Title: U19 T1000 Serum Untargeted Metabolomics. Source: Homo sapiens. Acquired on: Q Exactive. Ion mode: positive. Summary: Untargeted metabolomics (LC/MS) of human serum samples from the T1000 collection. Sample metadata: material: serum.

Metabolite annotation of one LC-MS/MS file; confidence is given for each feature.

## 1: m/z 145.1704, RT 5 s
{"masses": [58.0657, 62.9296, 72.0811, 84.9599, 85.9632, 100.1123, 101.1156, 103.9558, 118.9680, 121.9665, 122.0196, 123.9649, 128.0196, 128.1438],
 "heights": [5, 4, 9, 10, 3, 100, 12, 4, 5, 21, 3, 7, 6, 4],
 "ann": ["C3H8N+ (C5H13N lost)", "", "C4H10N+ (C4H11N lost)", "", "", "C6H14N+ (C2H7N lost)", "", "", "", "", "", "", "", ""]}
Which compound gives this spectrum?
Likely formula C8H20N2 ([M+H]+, ion C8H21N2+). Likely class: Organonitrogen compounds. (p = 0.92).
Candidates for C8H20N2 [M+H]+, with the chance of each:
32% N,N'-diethylbutane-1,4-diamine, CCNCCCCNCC
68% something else

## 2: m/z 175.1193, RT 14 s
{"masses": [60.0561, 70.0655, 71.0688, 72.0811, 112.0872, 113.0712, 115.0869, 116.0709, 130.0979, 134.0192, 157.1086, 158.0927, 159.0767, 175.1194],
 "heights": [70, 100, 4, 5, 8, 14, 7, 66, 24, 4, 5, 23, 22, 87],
 "ann": ["", "C4H8N+", "", "C4H10N+", "C5H10N3+ (CH5NO2 lost)", "C5H9N2O+ (CH6N2O lost)", "C5H11N2O+ (CH4N2O lost)", "C5H10NO2+ (CH5N3 lost)", "C5H12N3O+ (CH3NO lost)", "", "C6H13N4O+ (H2O lost)", "C6H12N3O2+ (NH3 lost)", "", "precursor"]}
Annotation?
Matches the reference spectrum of Arginine. Formula C6H14N4O2, ion [M+H]+, structure N=C(N)NCCCC(N)C(=O)O.

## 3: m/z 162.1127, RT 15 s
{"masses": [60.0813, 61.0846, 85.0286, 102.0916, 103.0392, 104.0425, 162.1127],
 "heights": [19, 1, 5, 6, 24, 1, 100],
 "ann": ["C3H10N+", "", "C4H5O2+ (C3H11NO lost)", "C5H12NO+ (C2H4O2 lost)", "C4H7O3+ (C3H9N lost)", "", "precursor"]}
What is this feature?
Composition C7H16NO3+; not identified further. (p = 1.00)

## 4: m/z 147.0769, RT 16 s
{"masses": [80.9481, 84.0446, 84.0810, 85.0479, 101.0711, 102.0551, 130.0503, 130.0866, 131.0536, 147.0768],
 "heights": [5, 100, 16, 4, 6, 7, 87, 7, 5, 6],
 "ann": ["", "C4H6NO+ (CH5NO2 lost)", "", "", "C4H9N2O+ (CH2O2 lost)", "C4H8NO2+ (CH3NO lost)", "C5H8NO3+ (NH3 lost)", "", "", "precursor"]}
What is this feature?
Putatively Glutamine (C5H10N2O3, [M+H]+): N=C(O)CCC(N)C(=O)O

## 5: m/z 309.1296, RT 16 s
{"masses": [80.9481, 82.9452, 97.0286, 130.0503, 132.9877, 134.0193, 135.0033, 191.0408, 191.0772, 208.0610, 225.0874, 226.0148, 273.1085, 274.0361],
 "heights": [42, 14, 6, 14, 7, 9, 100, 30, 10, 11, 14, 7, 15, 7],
 "ann": ["", "", "C5H5O2+", "C5H8NO3+", "C2HN2O5+", "", "C2H3N2O5+", "", "", "C10H10NO4+", "C10H13N2O4+ (CH8O4 lost)", "", "C11H17N2O6+ (2 H2O lost)", ""]}
Which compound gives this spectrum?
Likely formula C11H20N2O8 ([M+H]+, ion C11H21N2O8+). (p = 0.96).
Candidates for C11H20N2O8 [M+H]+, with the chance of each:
23% NC(=O)CCC(NCC(=O)C(O)C(O)C(O)CO)C(=O)O
77% something else

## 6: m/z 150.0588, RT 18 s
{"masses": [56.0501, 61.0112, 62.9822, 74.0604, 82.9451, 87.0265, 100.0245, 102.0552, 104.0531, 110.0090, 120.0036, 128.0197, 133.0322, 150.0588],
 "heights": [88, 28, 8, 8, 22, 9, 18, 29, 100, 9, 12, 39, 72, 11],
 "ann": ["C3H6N+ (C2H6O2S lost)", "C2H5S+ (C3H7NO2 lost)", "", "C3H8NO+ (C2H4OS lost)", "", "C4H7S+ (CH5NO2 lost)", "", "C4H8NO2+ (CH4S lost)", "C4H10NS+ (CH2O2 lost)", "", "", "", "C5H9O2S+ (NH3 lost)", "precursor"]}
Best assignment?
C5H11NO2S, [M+H]+: Methionine or an isomer (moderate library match). CSCCC(N)C(=O)O. (Carboxylic acids and derivatives)

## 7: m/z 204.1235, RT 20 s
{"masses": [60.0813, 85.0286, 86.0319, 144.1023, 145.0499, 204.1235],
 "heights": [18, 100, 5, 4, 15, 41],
 "ann": ["C3H10N+ protonated trimethylamine", "C4H5O2+ acylcarnitine marker", "", "C7H14NO2+ (C2H4O2 lost)", "C6H9O4+ (C3H9N lost)", "precursor"]}
What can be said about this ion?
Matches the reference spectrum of Acetylcarnitine. Formula C9H18NO4, ion [M]+, structure CC(=O)OC(CC(=O)O)C[N+](C)(C)C. In shorthand, CAR 2:0. (Fatty Acyls)

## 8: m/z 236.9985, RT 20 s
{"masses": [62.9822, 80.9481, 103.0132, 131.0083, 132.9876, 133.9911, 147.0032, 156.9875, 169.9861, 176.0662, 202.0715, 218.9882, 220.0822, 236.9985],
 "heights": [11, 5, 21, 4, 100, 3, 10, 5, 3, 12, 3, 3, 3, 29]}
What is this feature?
Not annotated.

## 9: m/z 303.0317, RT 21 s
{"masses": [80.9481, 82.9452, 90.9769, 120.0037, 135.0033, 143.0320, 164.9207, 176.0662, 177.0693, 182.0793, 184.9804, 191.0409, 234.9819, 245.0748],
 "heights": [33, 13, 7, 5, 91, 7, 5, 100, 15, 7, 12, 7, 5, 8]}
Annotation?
Unassigned.

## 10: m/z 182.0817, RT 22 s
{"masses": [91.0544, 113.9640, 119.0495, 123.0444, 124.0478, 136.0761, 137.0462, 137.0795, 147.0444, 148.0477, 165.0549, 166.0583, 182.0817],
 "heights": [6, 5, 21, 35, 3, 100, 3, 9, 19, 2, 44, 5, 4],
 "ann": ["C7H7+ (C2H5NO3 lost)", "", "C8H7O+ (CH5NO2 lost)", "C7H7O2+ (C2H5NO lost)", "", "C8H10NO+ (CH2O2 lost)", "", "", "C9H7O2+ (H2O + NH3 lost)", "", "C9H9O3+ (NH3 lost)", "", "precursor"]}
Best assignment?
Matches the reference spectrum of Tyrosine. Formula C9H11NO3, ion [M+H]+, structure NC(Cc1ccc(O)cc1)C(=O)O.

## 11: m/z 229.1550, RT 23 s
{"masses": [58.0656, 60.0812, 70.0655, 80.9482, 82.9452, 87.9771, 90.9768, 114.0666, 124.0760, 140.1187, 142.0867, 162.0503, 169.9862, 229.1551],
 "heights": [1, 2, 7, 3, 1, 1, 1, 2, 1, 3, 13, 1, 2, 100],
 "ann": ["C3H8N+", "C3H10N+", "C4H8N+", "", "", "", "", "", "C7H10NO+", "", "C7H12NO2+ (C4H9NO lost)", "", "", "precursor"]}
Identity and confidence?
Composition C11H21N2O3+; not identified further. Likely class: Carboxylic acids and derivatives. (p = 1.00).
Candidates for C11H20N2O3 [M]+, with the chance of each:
30% Tmap, CC(C(=O)N1CCCC1C(=O)[O-])[N+](C)(C)C
70% something else

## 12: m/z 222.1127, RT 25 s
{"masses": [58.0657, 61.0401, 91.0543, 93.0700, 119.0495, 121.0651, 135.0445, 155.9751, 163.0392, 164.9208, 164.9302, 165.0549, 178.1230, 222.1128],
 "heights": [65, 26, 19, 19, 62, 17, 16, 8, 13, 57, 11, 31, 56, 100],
 "ann": ["C3H8N+", "", "C7H7+", "C7H9+", "C8H7O+", "C8H9O+", "C8H7O2+ (C4H9NO lost)", "", "C9H7O3+ (C3H9N lost)", "", "", "C9H9O3+ (C3H7N lost)", "C11H16NO+ (CO2 lost)", "precursor"]}
What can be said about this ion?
Composition C12H16NO3+; not identified further. (p = 1.00)

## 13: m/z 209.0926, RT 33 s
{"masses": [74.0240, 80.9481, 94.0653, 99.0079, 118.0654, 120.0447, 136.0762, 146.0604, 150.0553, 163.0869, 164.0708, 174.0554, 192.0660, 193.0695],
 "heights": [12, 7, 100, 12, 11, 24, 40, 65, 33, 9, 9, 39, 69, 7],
 "ann": ["C2H4NO2+", "", "C6H8N+", "C4H3O3+", "C8H8N+ (C2H5NO3 lost)", "C7H6NO+ (C3H7NO2 lost)", "C8H10NO+ (C2H3NO2 lost)", "C9H8NO+ (CH5NO2 lost)", "C8H8NO2+ (C2H5NO lost)", "C9H11N2O+ (CH2O2 lost)", "C9H10NO2+ (CH3NO lost)", "C10H8NO2+ (H2O + NH3 lost)", "C10H10NO3+ (NH3 lost)", ""]}
What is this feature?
[M+H]+, C10H12N2O3, Nc1ccccc1C(=O)CC(N)C(=O)O, Kynurenine [level 2] Isomers are not excluded. Compound class: Organic oxygen compounds > Organooxygen compounds.

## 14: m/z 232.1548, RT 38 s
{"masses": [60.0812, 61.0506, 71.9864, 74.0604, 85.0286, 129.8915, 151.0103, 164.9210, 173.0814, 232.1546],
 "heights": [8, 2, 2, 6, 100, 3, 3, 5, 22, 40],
 "ann": ["C3H10N+", "", "", "C3H8NO+", "C4H5O2+", "", "", "", "C8H13O4+ (C3H9N lost)", "precursor"]}
Identity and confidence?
Fragments are those of a acylcarnitine. Mass fits CAR 4:0, C11H21NO4, as [M+H]+.

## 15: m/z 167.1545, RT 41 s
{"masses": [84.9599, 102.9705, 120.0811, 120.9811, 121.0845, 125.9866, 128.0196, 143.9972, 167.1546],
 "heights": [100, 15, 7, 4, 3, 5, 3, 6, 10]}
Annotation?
Unknown.

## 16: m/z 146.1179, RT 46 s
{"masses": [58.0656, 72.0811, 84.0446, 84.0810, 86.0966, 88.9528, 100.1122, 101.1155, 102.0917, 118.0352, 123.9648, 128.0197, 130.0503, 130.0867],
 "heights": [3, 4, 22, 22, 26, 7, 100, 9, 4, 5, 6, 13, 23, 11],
 "ann": ["", "C4H10N+ (C3H6O2 lost)", "C4H6NO+ (C3H10O lost)", "C5H10N+ (C2H6O2 lost)", "C5H12N+ (C2H4O2 lost)", "", "C6H14N+ (CH2O2 lost)", "", "", "", "", "", "", "C6H12NO2+ (CH4 lost)"]}
Identity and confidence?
Composition C7H16NO2+; not identified further. Likely class: Carboxylic acids and derivatives. (p = 1.00)

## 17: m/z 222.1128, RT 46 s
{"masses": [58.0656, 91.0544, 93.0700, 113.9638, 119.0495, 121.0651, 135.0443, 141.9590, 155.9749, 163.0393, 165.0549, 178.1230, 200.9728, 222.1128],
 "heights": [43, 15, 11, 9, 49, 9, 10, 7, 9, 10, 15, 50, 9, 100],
 "ann": ["C3H8N+", "C7H7+", "C7H9+", "", "C8H7O+", "C8H9O+", "C8H7O2+ (C4H9NO lost)", "", "", "C9H7O3+ (C3H9N lost)", "C9H9O3+ (C3H7N lost)", "C11H16NO+ (CO2 lost)", "", "precursor"]}
Annotation?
Composition C12H16NO3+; not identified further. (p = 1.00)

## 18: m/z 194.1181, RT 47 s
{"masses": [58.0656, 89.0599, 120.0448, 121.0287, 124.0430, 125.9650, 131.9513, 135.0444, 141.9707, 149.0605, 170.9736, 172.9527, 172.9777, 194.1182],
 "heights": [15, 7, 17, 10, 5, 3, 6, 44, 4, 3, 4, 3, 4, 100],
 "ann": ["C3H8N+", "", "C7H6NO+ (C4H10O lost)", "C7H5O2+ (C4H11N lost)", "", "", "", "C8H7O2+ (C3H9N lost)", "", "C9H9O2+ (C2H7N lost)", "", "", "", "precursor"]}
Identity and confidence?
Likely formula C11H15NO2 ([M+H]+, ion C11H16NO2+). (p = 0.96).
Candidates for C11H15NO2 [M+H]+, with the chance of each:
7% 1,3-Benzodioxolylbutanamine, CCC(N)Cc1ccc2c(c1)OCO2
4% CNC(C)Cc1cccc(C(=O)O)c1 (in silico)
89% something else

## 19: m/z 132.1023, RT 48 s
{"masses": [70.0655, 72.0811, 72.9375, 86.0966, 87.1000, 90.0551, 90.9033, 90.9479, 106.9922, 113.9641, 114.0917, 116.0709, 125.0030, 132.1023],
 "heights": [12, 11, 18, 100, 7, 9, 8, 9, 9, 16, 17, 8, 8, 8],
 "ann": ["C4H8N+ (C2H6O2 lost)", "C4H10N+ (C2H4O2 lost)", "", "C5H12N+ (CH2O2 lost)", "", "C3H8NO2+ (C3H6 lost)", "", "", "", "", "C6H12NO+ (H2O lost)", "C5H10NO2+ (CH4 lost)", "", "precursor"]}
Which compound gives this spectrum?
Likely formula C6H13NO2 ([M+H]+, ion C6H14NO2+). Likely class: Carboxylic acids and derivatives. (p = 0.96).
Candidates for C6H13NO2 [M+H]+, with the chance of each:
28% Leucine, CC(C)CC(N)C(=O)O
12% Isoleucine, CCC(C)C(N)C(=O)O
5% Norleucine, CCCCC(N)C(=O)O
55% something else

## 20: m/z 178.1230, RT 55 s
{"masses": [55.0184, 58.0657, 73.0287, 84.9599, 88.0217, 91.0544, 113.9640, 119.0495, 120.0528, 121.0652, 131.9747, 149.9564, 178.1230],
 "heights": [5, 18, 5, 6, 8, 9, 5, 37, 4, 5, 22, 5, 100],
 "ann": ["C3H3O+", "C3H8N+", "", "", "", "C7H7+ (C4H9NO lost)", "", "C8H7O+ (C3H9N lost)", "", "C8H9O+ (C3H7N lost)", "", "", "precursor"]}
Best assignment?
Composition C11H16NO+; not identified further. (p = 1.00).
Candidates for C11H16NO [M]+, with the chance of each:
19% trimethyl(phenacyl)azanium, C[N+](C)(C)CC(=O)c1ccccc1
16% (2-formylphenyl)methyl-trimethylazanium, C[N+](C)(C)Cc1ccccc1C=O
13% (3-formylphenyl)methyl-trimethylazanium, C[N+](C)(C)Cc1cccc(C=O)c1
4% (4-formylphenyl)methyl-trimethylazanium, C[N+](C)(C)Cc1ccc(C=O)cc1
48% something else

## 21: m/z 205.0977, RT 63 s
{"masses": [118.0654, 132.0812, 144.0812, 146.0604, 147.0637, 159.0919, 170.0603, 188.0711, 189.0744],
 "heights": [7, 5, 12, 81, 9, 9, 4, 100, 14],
 "ann": ["C8H8N+ (C3H5NO2 lost)", "C9H10N+ (C2H3NO2 lost)", "C10H10N+ (CH3NO2 lost)", "C9H8NO+ (C2H5NO lost)", "", "C10H11N2+ (CH2O2 lost)", "C11H8NO+ (H2O + NH3 lost)", "C11H10NO2+ (NH3 lost)", ""]}
What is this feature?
Tryptophan, C11H12N2O2, [M+H]+, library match (level 2). SMILES NC(Cc1c[nH]c2ccccc12)C(=O)O Alternative with the same formula: O=C(O)CNCc1c[nH]c2ccccc12.

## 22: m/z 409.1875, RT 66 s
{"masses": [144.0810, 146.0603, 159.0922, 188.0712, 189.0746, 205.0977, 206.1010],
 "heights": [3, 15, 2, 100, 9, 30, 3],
 "ann": ["", "C9H8NO+", "", "C11H10NO2+", "", "C11H13N2O2+", ""]}
Identity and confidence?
Composition C22H25N4O4+; not identified further. Likely class: Indoles and derivatives. (p = 0.99).
Candidates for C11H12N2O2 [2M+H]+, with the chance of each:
30% Tryptophan, NC(Cc1c[nH]c2ccccc12)C(=O)O
70% something else

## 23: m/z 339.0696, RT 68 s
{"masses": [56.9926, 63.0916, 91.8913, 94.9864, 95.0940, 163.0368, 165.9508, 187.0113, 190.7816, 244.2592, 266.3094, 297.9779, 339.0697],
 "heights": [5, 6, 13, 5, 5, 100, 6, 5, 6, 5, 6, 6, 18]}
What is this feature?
No annotation.

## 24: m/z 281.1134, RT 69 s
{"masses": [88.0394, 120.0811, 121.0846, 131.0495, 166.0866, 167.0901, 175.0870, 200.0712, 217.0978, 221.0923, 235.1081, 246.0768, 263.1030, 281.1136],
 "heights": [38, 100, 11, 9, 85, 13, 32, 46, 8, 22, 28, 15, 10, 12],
 "ann": ["C3H6NO2+", "C8H10N+ phenylalanine immonium", "", "C9H7O+", "C9H12NO2+", "", "C10H11N2O+", "C12H10NO2+ (CH7NO3 lost)", "C12H13N2O2+ (CH2O2 + H2O lost)", "C11H13N2O3+ (C2H4O2 lost)", "C12H15N2O3+ (CH2O2 lost)", "C13H12NO4+ (H2O + NH3 lost)", "C13H15N2O4+ (H2O lost)", "precursor"]}
What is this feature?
C13H16N2O5, seen as [M+H]+. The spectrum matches Asp-Phe, NC(CC(=O)O)C(O)=NC(Cc1ccccc1)C(=O)O (MSI level 2). A positional isomer or stereoisomer could give the same spectrum. (Organic acids and derivatives > Carboxylic acids and derivatives)

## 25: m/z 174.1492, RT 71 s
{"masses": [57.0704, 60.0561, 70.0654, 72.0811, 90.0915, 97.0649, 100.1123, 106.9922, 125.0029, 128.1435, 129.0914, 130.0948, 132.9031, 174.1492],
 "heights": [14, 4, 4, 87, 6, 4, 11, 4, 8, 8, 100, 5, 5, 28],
 "ann": ["C4H9+", "", "C4H8N+", "C4H10N+", "C4H12NO+ (C5H8O lost)", "", "C6H14N+ (C3H6O2 lost)", "", "", "C8H18N+ (CH2O2 lost)", "C7H13O2+ (C2H7N lost)", "", "", "precursor"]}
What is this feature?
Likely formula C9H19NO2 ([M+H]+, ion C9H20NO2+). (p = 0.99).
Candidates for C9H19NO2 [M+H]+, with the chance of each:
9% 2-(dimethylamino)ethyl 3-methylbutanoate, CC(C)CC(=O)OCCN(C)C
5% 2-(dimethylamino)ethyl 2-methylbutanoate, CCC(C)C(=O)OCCN(C)C
4% 2-(ethylamino)ethyl 3-methylbutanoate, CCNCCOC(=O)CC(C)C
4% 1-(dimethylamino)ethyl pentanoate, CCCCC(=O)OC(C)N(C)C
78% something else

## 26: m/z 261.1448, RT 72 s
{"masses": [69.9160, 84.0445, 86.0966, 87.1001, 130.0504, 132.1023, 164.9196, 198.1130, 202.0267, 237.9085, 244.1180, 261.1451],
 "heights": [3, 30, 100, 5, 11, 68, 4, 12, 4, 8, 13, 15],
 "ann": ["", "C4H6NO+", "C5H12N+", "", "C5H8NO3+", "C6H14NO2+", "", "C10H16NO3+ (CH5NO2 lost)", "", "", "C11H18NO5+ (NH3 lost)", "precursor"]}
What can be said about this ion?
[M+H]+ of gamma-Glutamylleucine (C11H20N2O5); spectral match. CC(C)CC(NC(=O)CCC(N)C(=O)O)C(=O)O No standard was run, so an isomer is possible. Belongs to Carboxylic acids and derivatives.

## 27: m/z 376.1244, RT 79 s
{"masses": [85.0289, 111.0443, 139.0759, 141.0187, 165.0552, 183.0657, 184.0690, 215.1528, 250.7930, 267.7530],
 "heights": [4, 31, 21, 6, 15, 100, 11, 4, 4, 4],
 "ann": ["", "C6H7O2+", "C8H11O2+", "C6H5O4+", "C9H9O3+", "C9H11O4+", "", "", "", ""]}
What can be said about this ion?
Composition C15H22NO10+; not identified further. (p = 1.00)

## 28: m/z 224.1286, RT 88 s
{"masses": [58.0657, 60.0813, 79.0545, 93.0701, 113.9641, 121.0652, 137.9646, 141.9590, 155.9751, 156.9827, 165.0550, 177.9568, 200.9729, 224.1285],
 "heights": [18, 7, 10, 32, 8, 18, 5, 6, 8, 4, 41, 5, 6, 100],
 "ann": ["C3H8N+", "C3H10N+", "C6H7+", "C7H9+", "", "C8H9O+", "", "", "", "", "C9H9O3+ (C3H9N lost)", "", "", "precursor"]}
Which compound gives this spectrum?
Composition C12H18NO3+; not identified further. (p = 1.00)

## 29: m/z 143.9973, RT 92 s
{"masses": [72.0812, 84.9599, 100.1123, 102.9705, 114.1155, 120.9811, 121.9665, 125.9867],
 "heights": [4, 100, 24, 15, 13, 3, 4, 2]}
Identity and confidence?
No confident match or formula.

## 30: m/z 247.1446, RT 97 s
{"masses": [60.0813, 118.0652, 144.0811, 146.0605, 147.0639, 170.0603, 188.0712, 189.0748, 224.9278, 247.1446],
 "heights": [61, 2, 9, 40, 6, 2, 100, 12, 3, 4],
 "ann": ["C3H10N+ protonated trimethylamine", "C8H8N+", "C10H10N+", "C9H8NO+", "", "C11H8NO+ (C3H11NO lost)", "C11H10NO2+ (C3H9N lost)", "", "", "precursor"]}
What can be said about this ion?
Hypaphorine, C14H18N2O2, [M+H]+, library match (level 2). SMILES C[N+](C)(C)C(Cc1c[nH]c2ccccc12)C(=O)[O-] Regioisomers cannot be ruled out by MS2. Compound class: Organic acids and derivatives > Carboxylic acids and derivatives.
